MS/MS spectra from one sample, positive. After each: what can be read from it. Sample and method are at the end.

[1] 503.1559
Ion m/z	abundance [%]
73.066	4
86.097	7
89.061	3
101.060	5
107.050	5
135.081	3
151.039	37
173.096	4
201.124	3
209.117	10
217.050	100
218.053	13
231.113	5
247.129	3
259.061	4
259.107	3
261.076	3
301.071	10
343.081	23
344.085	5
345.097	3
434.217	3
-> Unknown. Retention 288 s.

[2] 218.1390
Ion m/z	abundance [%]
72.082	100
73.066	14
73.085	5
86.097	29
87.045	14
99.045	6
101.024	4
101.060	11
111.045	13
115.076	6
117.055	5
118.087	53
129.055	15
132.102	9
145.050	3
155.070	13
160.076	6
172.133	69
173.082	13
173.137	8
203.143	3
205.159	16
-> Composition C10H20NO4+; not identified further. Likely class: Carboxylic acids and derivatives. Retention 289 s.
Annotated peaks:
- 173.082 C8H13O4+ (C2H7N lost)
- 172.133 C9H18NO2+ (CH2O2 lost)
- 155.070 C8H11O3+ (C2H9NO lost)
- 132.102 C6H14NO2+ (C4H6O2 lost)
- 129.055 C6H9O3+ (C4H11NO lost)
- 118.087 C5H12NO2+ (C5H8O2 lost)
- 117.055 C5H9O3+ (C5H11NO lost)
- 115.076 C6H11O2+ (C4H9NO2 lost)
- 111.045 C6H7O2+ (C4H13NO2 lost)
- 101.060 C5H9O2+ (C5H11NO2 lost)
- 101.024 C4H5O3+ (C6H15NO lost)
- 99.045 C5H7O2+ (C5H13NO2 lost)
- 87.045 C4H7O2+ (C6H13NO2 lost)
- 86.097 C5H12N+ (C5H8O4 lost)
- 73.066 C4H9O+ (C6H11NO3 lost)
- 72.082 C4H10N+ (C6H10O4 lost)

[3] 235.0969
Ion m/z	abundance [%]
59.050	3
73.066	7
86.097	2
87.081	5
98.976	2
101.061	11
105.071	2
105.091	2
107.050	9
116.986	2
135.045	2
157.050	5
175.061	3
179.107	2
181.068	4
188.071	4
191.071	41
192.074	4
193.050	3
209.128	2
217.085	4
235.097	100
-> C13H15O4+; most likely C13H14O4 as [M+H]+. No structure assigned. Retention 275 s.
Annotated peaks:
- 235.097 precursor
- 193.050 C10H9O4+ (C3H6 lost)
- 191.071 C11H11O3+ (C2H4O lost)
- 179.107 C11H15O2+ (C2O2 lost)
- 157.050 C7H9O4+ (C6H6 lost)
- 135.045 C8H7O2+ (C5H8O2 lost)
- 107.050 C7H7O+ (C6H8O3 lost)
- 105.071 C8H9+ (C5H6O4 lost)
- 101.061 C5H9O2+ (C8H6O2 lost)
- 87.081 C5H11O+ (C8H4O3 lost)
- 73.066 C4H9O+ (C9H6O3 lost)
- 59.050 C3H7O+ (C10H8O3 lost)

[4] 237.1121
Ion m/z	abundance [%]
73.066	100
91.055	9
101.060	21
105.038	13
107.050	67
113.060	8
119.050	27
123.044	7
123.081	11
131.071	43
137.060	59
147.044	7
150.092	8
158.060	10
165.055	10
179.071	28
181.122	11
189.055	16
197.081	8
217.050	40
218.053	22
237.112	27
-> C13H17O4+; most likely C13H16O4 as [M+H]+. No structure assigned. Retention 228 s.
Annotated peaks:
- 237.112 precursor
- 197.081 C10H13O4+ (C3H4 lost)
- 189.055 C11H9O3+ (C2H8O lost)
- 181.122 C11H17O2+ (C2O2 lost)
- 179.071 C10H11O3+ (C3H6O lost)
- 165.055 C9H9O3+ (C4H8O lost)
- 147.044 C9H7O2+ (C4H10O2 lost)
- 137.060 C8H9O2+ (C5H8O2 lost)
- 131.071 C6H11O3+ (C7H6O lost)
- 123.081 C8H11O+ (C5H6O3 lost)
- 123.044 C7H7O2+ (C6H10O2 lost)
- 119.050 C8H7O+ (C5H10O3 lost)
- 113.060 C6H9O2+ (C7H8O2 lost)
- 107.050 C7H7O+ (C6H10O3 lost)
- 101.060 C5H9O2+ (C8H8O2 lost)
- 91.055 C7H7+ (C6H10O4 lost)
- 73.066 C4H9O+ (C9H8O3 lost)

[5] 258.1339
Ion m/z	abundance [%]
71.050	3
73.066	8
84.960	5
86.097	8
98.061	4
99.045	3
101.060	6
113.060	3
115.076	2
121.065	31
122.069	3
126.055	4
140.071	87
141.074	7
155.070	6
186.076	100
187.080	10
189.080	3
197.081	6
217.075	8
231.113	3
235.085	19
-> Tentative composition C12H20NO5+. Retention 229 s.
Annotated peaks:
- 197.081 C10H13O4+ (C2H7NO lost)
- 186.076 C8H12NO4+ (C4H8O lost)
- 155.070 C8H11O3+ (C4H9NO2 lost)
- 140.071 C7H10NO2+ (C5H10O3 lost)
- 101.060 C5H9O2+ (C7H11NO3 lost)
- 98.061 C5H8NO+ (C7H12O4 lost)
- 86.097 C5H12N+ (C7H8O5 lost)
- 73.066 C4H9O+ (C8H11NO4 lost)

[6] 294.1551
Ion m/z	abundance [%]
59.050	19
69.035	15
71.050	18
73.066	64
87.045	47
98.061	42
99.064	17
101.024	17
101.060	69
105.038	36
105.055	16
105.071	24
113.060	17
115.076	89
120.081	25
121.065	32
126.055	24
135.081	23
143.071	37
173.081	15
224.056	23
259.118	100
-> Composition C12H24NO7+; not identified further. Retention 255 s.
Annotated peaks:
- 259.118 C12H19O6+ (H2O + NH3 lost)
- 173.081 C8H13O4+ (C4H11NO3 lost)
- 143.071 C7H11O3+ (C5H13NO4 lost)
- 115.076 C6H11O2+ (C6H13NO5 lost)
- 113.060 C6H9O2+ (C6H15NO5 lost)
- 105.071 C8H9+ (C4H15NO7 lost)
- 105.055 C4H9O3+ (C8H15NO4 lost)
- 101.060 C5H9O2+ (C7H15NO5 lost)
- 101.024 C4H5O3+ (C8H19NO4 lost)
- 87.045 C4H7O2+
- 73.066 C4H9O+
- 71.050 C4H7O+
- 69.035 C4H5O+
- 59.050 C3H7O+

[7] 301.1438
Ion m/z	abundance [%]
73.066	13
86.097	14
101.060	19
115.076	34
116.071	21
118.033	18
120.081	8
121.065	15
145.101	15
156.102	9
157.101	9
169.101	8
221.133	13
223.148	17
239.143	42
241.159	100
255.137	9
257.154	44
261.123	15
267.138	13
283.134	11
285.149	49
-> The ion is best explained as C18H21O4+. Retention 233 s.
Annotated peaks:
- 283.134 C18H19O3+ (H2O lost)
- 257.154 C17H21O2+ (CO2 lost)
- 239.143 C17H19O+ (CH2O3 lost)
- 223.148 C17H19+ (CH2O4 lost)
- 221.133 C17H17+ (CH4O4 lost)
- 169.101 C13H13+ (C5H8O4 lost)
- 157.101 C12H13+ (C6H8O4 lost)
- 145.101 C11H13+ (C7H8O4 lost)
- 115.076 C6H11O2+ (C12H10O2 lost)
- 101.060 C5H9O2+
- 73.066 C4H9O+

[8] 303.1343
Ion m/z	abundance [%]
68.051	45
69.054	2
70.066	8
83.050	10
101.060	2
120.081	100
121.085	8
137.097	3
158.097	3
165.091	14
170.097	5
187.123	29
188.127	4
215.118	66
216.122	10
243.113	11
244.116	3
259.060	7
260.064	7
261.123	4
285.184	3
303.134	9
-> C16H19N2O4+; most likely C16H18N2O4 as [M+H]+. No structure assigned. Likely class: Carboxylic acids and derivatives. Retention 290 s.
Annotated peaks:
- 303.134 precursor
- 261.123 C14H17N2O3+ (C2H2O lost)
- 243.113 C14H15N2O2+ (C2H4O2 lost)
- 215.118 C13H15N2O+ (C3H4O3 lost)
- 187.123 C12H15N2+ (C4H4O4 lost)
- 170.097 C12H12N+ (C4H7NO4 lost)
- 165.091 C10H13O2+ (C6H6N2O2 lost)
- 120.081 C8H10N+ (C8H9NO4 lost)
- 83.050 C5H7O+
- 70.066 C4H8N+
- 68.051 C4H6N+

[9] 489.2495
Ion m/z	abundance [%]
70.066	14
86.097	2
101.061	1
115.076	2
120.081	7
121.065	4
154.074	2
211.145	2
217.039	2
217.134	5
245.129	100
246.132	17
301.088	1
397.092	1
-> Composition C28H33N4O4+; not identified further. Retention 224 s.
Annotated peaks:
- 245.129 C14H17N2O2+
- 217.134 C13H17N2O+
- 120.081 C8H10N+
- 70.066 C4H8N+

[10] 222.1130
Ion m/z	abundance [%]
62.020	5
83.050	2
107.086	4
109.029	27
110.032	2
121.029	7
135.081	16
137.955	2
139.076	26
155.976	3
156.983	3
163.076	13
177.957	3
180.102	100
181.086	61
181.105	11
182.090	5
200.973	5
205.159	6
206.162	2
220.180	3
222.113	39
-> Composition C12H16NO3+; not identified further. Retention 273 s.
Annotated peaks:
- 222.113 precursor
- 181.086 C10H13O3+ (C2H3N lost)
- 180.102 C10H14NO2+ (C2H2O lost)
- 163.076 C10H11O2+ (C2H5NO lost)
- 139.076 C8H11O2+ (C4H5NO lost)
- 121.029 C7H5O2+ (C5H11NO lost)
- 109.029 C6H5O2+ (C6H11NO lost)

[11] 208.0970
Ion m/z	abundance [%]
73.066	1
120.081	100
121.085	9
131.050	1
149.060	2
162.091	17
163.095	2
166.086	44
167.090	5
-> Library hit: N-acetylphenylalanine; C11H13NO3; [M+H]+; c1cccc(CC(NC(C)=O)C(=O)O)c1. Class: Organic acids and derivatives / Carboxylic acids and derivatives. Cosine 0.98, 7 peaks. Retention 253 s.
Annotated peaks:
- 166.086 C9H12NO2+ (C2H2O lost)
- 162.091 C10H12NO+ (CH2O2 lost)
- 149.060 C9H9O2+ (*C(Cc1ccccc1)C(=O)O)
- 131.050 C9H7O+ (C2H7NO2 lost)
- 120.081 C8H10N+ phenylalanine immonium

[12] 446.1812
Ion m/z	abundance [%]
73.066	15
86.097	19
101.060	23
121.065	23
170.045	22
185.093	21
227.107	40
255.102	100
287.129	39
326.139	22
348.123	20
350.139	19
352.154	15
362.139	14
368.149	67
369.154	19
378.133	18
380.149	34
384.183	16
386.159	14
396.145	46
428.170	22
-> C23H28NO8+; most likely C23H27NO8 as [M+H]+. No structure assigned. Retention 253 s.
Annotated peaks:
- 428.170 C23H26NO7+ (H2O lost)
- 396.145 C22H22NO6+ (CH6O2 lost)
- 386.159 C21H24NO6+ (C2H4O2 lost)
- 384.183 C22H26NO5+ (CH2O3 lost)
- 380.149 C22H22NO5+ (CH6O3 lost)
- 368.149 C21H22NO5+ (C2H6O3 lost)
- 362.139 C22H20NO4+ (CH8O4 lost)
- 352.154 C21H22NO4+ (C2H6O4 lost)
- 350.139 C21H20NO4+ (C2H8O4 lost)
- 348.123 C21H18NO4+ (C2H10O4 lost)
- 326.139 C19H20NO4+ (C4H8O4 lost)
- 287.129 C17H19O4+ (C6H9NO4 lost)
- 255.102 C16H15O3+ (C7H13NO5 lost)
- 227.107 C15H15O2+
- 170.045 C7H8NO4+
- 101.060 C5H9O2+
- 86.097 C5H12N+
- 73.066 C4H9O+

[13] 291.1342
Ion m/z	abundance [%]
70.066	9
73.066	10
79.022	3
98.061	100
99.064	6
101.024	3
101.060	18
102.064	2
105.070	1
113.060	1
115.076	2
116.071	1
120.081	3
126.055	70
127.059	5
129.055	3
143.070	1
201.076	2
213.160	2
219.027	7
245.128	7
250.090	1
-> C15H19N2O4+; most likely C15H18N2O4 as [M+H]+. No structure assigned. Retention 256 s.
Chance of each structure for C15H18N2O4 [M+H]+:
- O=CN1CCCC1C(=O)NC(Cc1ccccc1)C(=O)O (in silico) (0.13)
- O=C(CN1CCCC1=O)NC(Cc1ccccc1)C(=O)O (0.05)
- not listed (0.82)
Annotated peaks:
- 245.128 C14H17N2O2+ (CH2O2 lost)
- 126.055 C6H8NO2+ (C9H11NO2 lost)
- 101.060 C5H9O2+ (C10H10N2O2 lost)
- 98.061 C5H8NO+ (C10H11NO3 lost)
- 73.066 C4H9O+
- 70.066 C4H8N+

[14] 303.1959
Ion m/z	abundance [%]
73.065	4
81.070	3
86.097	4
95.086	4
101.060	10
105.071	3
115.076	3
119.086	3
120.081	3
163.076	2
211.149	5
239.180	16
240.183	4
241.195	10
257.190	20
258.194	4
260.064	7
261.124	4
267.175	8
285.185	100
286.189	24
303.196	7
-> Composition C19H27O3+; not identified further. Retention 284 s.
Annotated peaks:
- 303.196 precursor
- 285.185 C19H25O2+ (H2O lost)
- 267.175 C19H23O+ (2 H2O lost)
- 257.190 C18H25O+ (CH2O2 lost)
- 241.195 C18H25+ (CH2O3 lost)
- 239.180 C18H23+ (CH2O2 + H2O lost)
- 211.149 C16H19+ (C3H8O3 lost)
- 101.060 C5H9O2+
- 73.065 C4H9O+

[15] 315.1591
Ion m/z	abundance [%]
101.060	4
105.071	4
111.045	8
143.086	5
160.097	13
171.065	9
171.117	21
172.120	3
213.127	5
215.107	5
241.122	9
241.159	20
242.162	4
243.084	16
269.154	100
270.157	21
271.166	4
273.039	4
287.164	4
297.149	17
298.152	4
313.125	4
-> Composition C19H23O4+; not identified further. Retention 284 s.
Annotated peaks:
- 297.149 C19H21O3+ (H2O lost)
- 269.154 C18H21O2+ (CH2O2 lost)
- 241.159 C17H21O+ (C2H2O3 lost)
- 241.122 C16H17O2+ (C3H6O2 lost)
- 215.107 C14H15O2+ (C5H8O2 lost)
- 213.127 C15H17O+ (C4H6O3 lost)
- 171.117 C13H15+ (C6H8O4 lost)
- 171.065 C8H11O4+ (C11H12 lost)
- 143.086 C11H11+ (C8H12O4 lost)
- 111.045 C6H7O2+
- 105.071 C8H9+
- 101.060 C5H9O2+

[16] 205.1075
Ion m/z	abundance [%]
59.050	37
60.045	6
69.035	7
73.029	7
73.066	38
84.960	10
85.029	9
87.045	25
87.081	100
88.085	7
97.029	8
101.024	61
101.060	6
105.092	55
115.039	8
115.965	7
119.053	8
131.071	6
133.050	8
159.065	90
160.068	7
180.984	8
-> C9H17O5+; most likely C9H16O5 as [M+H]+. No structure assigned. Retention 273 s.
Annotated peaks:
- 159.065 C7H11O4+ (C2H6O lost)
- 133.050 C5H9O4+ (C4H8O lost)
- 131.071 C6H11O3+ (C3H6O2 lost)
- 115.039 C5H7O3+ (C4H10O2 lost)
- 105.092 C5H13O2+ (C4H4O3 lost)
- 101.060 C5H9O2+ (C4H8O3 lost)
- 101.024 C4H5O3+ (C5H12O2 lost)
- 97.029 C5H5O2+ (C4H12O3 lost)
- 87.081 C5H11O+ (C4H6O4 lost)
- 87.045 C4H7O2+ (C5H10O3 lost)
- 85.029 C4H5O2+ (C5H12O3 lost)
- 73.066 C4H9O+ (C5H8O4 lost)
- 73.029 C3H5O2+ (C6H12O3 lost)
- 69.035 C4H5O+ (C5H12O4 lost)
- 59.050 C3H7O+ (C6H10O4 lost)

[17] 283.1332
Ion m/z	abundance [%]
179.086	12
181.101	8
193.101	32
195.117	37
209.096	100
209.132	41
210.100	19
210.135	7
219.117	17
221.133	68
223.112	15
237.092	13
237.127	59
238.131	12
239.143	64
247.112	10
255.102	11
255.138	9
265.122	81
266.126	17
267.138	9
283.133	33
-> Level 3: related to the [M+H-H2O]+ ion of Gibberellic acid, C=C1CC23CC1(O)CCC2C12C=CC(O)C(C)(C(=O)O1)C2C3C(=O)O, with -CH2O2 (-46.0055 Da). That gives C18H19O3+. The formula is firmer than the structure. Retention 230 s.
Annotated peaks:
- 283.133 precursor
- 265.122 C18H17O2+ (H2O lost)
- 255.138 C17H19O2+ (CO lost)
- 255.102 C16H15O3+ (C2H4 lost)
- 239.143 C17H19O+ (CO2 lost)
- 237.127 C17H17O+ (CH2O2 lost)
- 223.112 C16H15O+ (C2H4O2 lost)
- 221.133 C17H17+ (CH2O3 lost)
- 219.117 C17H15+ (CH2O2 + H2O lost)
- 209.132 C16H17+ (C2H2O3 lost)
- 209.096 C15H13O+ (C3H6O2 lost)
- 195.117 C15H15+ (C3H4O3 lost)
- 193.101 C15H13+ (C3H6O3 lost)
- 181.101 C14H13+ (C4H6O3 lost)
- 179.086 C14H11+ (C4H8O3 lost)

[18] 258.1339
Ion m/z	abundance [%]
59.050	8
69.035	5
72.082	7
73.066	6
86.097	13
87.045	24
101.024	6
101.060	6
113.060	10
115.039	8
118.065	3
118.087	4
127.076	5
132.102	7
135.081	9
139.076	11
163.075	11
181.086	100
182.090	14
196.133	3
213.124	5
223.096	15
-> C12H20NO5+; most likely C12H16O5 as [M+NH4]+. No structure assigned. Retention 256 s.
Annotated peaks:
- 223.096 C12H15O4+ (H2O + NH3 lost)
- 181.086 C10H13O3+ (C2H7NO2 lost)
- 163.075 C10H11O2+ (C2H9NO3 lost)
- 139.076 C8H11O2+ (C4H9NO3 lost)
- 127.076 C7H11O2+ (C5H9NO3 lost)
- 115.039 C5H7O3+ (C7H13NO2 lost)
- 113.060 C6H9O2+ (C6H11NO3 lost)
- 101.060 C5H9O2+ (C7H11NO3 lost)
- 101.024 C4H5O3+ (C8H15NO2 lost)
- 87.045 C4H7O2+ (C8H13NO3 lost)
- 73.066 C4H9O+ (C8H11NO4 lost)
- 69.035 C4H5O+ (C8H15NO4 lost)
- 59.050 C3H7O+ (C9H13NO4 lost)

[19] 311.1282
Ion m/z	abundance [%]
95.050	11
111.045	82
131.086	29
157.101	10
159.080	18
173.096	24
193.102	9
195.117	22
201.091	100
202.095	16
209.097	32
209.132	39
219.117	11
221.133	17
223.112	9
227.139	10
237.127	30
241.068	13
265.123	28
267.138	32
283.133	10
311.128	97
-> Composition C19H19O4+; not identified further. Retention 231 s.
Annotated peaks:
- 311.128 precursor
- 283.133 C18H19O3+ (CO lost)
- 267.138 C18H19O2+ (CO2 lost)
- 265.123 C18H17O2+ (CH2O2 lost)
- 237.127 C17H17O+ (C2H2O3 lost)
- 223.112 C16H15O+ (C3H4O3 lost)
- 221.133 C17H17+ (C2H2O4 lost)
- 219.117 C17H15+ (C2H4O4 lost)
- 209.132 C16H17+ (C3H2O4 lost)
- 209.097 C15H13O+ (C4H6O3 lost)
- 201.091 C13H13O2+ (C6H6O2 lost)
- 195.117 C15H15+ (C4H4O4 lost)
- 193.102 C15H13+ (C4H6O4 lost)
- 173.096 C12H13O+ (C7H6O3 lost)
- 159.080 C11H11O+ (C8H8O3 lost)
- 157.101 C12H13+ (C7H6O4 lost)
- 131.086 C10H11+ (C9H8O4 lost)
- 111.045 C6H7O2+
- 95.050 C6H7O+

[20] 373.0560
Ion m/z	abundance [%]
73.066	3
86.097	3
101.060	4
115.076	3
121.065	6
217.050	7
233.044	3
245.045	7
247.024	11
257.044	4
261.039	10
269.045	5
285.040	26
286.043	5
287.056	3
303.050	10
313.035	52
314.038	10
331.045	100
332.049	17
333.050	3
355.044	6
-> Tentative composition C18H13O9+. Retention 291 s.
Annotated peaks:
- 355.044 C18H11O8+ (H2O lost)
- 331.045 C16H11O8+ (C2H2O lost)
- 313.035 C16H9O7+ (C2H4O2 lost)
- 303.050 C15H11O7+ (C3H2O2 lost)
- 285.040 C15H9O6+ (C3H4O3 lost)
- 269.045 C15H9O5+ (C3H4O4 lost)
- 261.039 C13H9O6+ (C5H4O3 lost)
- 247.024 C12H7O6+ (C6H6O3 lost)
- 245.045 C13H9O5+ (C5H4O4 lost)
- 217.050 C12H9O4+ (C6H4O5 lost)

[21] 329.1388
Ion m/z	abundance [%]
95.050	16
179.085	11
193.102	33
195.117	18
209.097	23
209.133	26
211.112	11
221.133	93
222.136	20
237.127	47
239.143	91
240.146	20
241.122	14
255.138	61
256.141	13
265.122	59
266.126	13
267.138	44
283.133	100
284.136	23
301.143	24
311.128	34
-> Composition C19H21O5+; not identified further. Retention 230 s.
Annotated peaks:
- 311.128 C19H19O4+ (H2O lost)
- 301.143 C18H21O4+ (CO lost)
- 283.133 C18H19O3+ (CH2O2 lost)
- 267.138 C18H19O2+ (CH2O3 lost)
- 265.122 C18H17O2+ (CH2O2 + H2O lost)
- 255.138 C17H19O2+ (C2H2O3 lost)
- 241.122 C16H17O2+ (C3H4O3 lost)
- 239.143 C17H19O+ (C2H2O4 lost)
- 237.127 C17H17O+ (C2H4O4 lost)
- 221.133 C17H17+ (C2H4O5 lost)
- 211.112 C15H15O+ (C4H6O4 lost)
- 209.133 C16H17+ (C3H4O5 lost)
- 209.097 C15H13O+ (C4H8O4 lost)
- 195.117 C15H15+ (C4H6O5 lost)
- 193.102 C15H13+ (C4H8O5 lost)
- 179.085 C14H11+ (C5H10O5 lost)
- 95.050 C6H7O+

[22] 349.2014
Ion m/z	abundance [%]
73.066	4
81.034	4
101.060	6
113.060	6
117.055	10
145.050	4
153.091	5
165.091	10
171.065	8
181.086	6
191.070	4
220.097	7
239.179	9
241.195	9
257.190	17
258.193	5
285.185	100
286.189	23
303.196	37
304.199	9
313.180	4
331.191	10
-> C20H29O5+; most likely C20H28O5 as [M+H]+. No structure assigned. Retention 285 s.
Annotated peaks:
- 331.191 C20H27O4+ (H2O lost)
- 313.180 C20H25O3+ (2 H2O lost)
- 303.196 C19H27O3+ (CH2O2 lost)
- 285.185 C19H25O2+ (CH2O2 + H2O lost)
- 257.190 C18H25O+ (C2H4O4 lost)
- 241.195 C18H25+ (C2H4O5 lost)
- 239.179 C18H23+ (C2H6O5 lost)
- 191.070 C11H11O3+ (C9H18O2 lost)
- 181.086 C10H13O3+ (C10H16O2 lost)
- 171.065 C8H11O4+ (C12H18O lost)
- 165.091 C10H13O2+ (C10H16O3 lost)
- 153.091 C9H13O2+ (C11H16O3 lost)
- 145.050 C6H9O4+
- 117.055 C5H9O3+
- 113.060 C6H9O2+
- 101.060 C5H9O2+
- 81.034 C5H5O+
- 73.066 C4H9O+

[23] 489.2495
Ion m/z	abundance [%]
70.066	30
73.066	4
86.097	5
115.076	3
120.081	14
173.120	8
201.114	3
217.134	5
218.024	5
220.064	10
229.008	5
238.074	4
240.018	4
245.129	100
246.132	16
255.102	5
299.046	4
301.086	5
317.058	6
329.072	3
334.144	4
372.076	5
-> Composition C28H33N4O4+; not identified further. Likely class: Carboxylic acids and derivatives. Retention 252 s.
Annotated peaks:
- 301.086 C20H13O3+ (C8H20N4O lost)
- 255.102 C16H15O3+
- 245.129 C14H17N2O2+
- 217.134 C13H17N2O+
- 120.081 C8H10N+
- 86.097 C5H12N+
- 70.066 C4H8N+

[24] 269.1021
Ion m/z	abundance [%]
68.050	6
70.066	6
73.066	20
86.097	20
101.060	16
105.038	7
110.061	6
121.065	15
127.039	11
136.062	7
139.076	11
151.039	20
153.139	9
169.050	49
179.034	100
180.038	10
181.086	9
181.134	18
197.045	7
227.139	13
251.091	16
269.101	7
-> Ion C13H17O6+; neutral C13H16O6, RDBE 6; structure open. Retention 256 s.
Annotated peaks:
- 269.101 precursor
- 251.091 C13H15O5+ (H2O lost)
- 197.045 C9H9O5+ (C4H8O lost)
- 181.086 C10H13O3+ (C3H4O3 lost)
- 179.034 C9H7O4+ (C4H10O2 lost)
- 169.050 C8H9O4+ (C5H8O2 lost)
- 151.039 C8H7O3+ (C5H10O3 lost)
- 139.076 C8H11O2+ (C5H6O4 lost)
- 127.039 C6H7O3+ (C7H10O3 lost)
- 101.060 C5H9O2+ (C8H8O4 lost)
- 73.066 C4H9O+ (C9H8O5 lost)

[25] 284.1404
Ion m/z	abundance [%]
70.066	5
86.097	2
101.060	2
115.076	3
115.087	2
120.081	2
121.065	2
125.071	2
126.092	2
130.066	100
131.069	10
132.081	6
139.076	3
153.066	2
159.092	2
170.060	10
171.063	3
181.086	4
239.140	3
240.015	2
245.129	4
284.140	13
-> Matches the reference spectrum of cyclo(L-Trp-L-Pro). Formula C16H17N3O2, ion [M+H]+, structure c1[nH]c2ccccc2c1CC1NC(=O)C2CCCN2C1=O. Compound class: Organic acids and derivatives > Carboxylic acids and derivatives. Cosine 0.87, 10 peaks. Retention 269 s.
Annotated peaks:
- 284.140 precursor
- 170.060 C11H8NO+ (C5H10N2O lost)
- 159.092 C10H11N2+ tryptophan immonium
- 153.066 C7H9N2O2+ (*C1NC(=O)C2CCCN2C1=O)
- 132.081 C9H10N+ (*Cc1c[nH]c2ccccc12)
- 130.066 C9H8N+ indolylmethyl (quinolinium)
- 125.071 C6H9N2O+ (C10H9NO lost)
- 115.087 C5H11N2O+ (C11H7NO lost)

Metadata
Organism or sample type: Fusarium fujikuroi
Mass spectrometer: Q Exactive
This injection: medium: low-nitrogen ICI medium (6 mM NH4NO3); material: culture extract; treatment: conditioned medium of R. solanacearum GMI1000 (ralsolamycin producer)
Project: Fusarium
Keywords: Co-Culture 10% ICI 100% ICI
Accession: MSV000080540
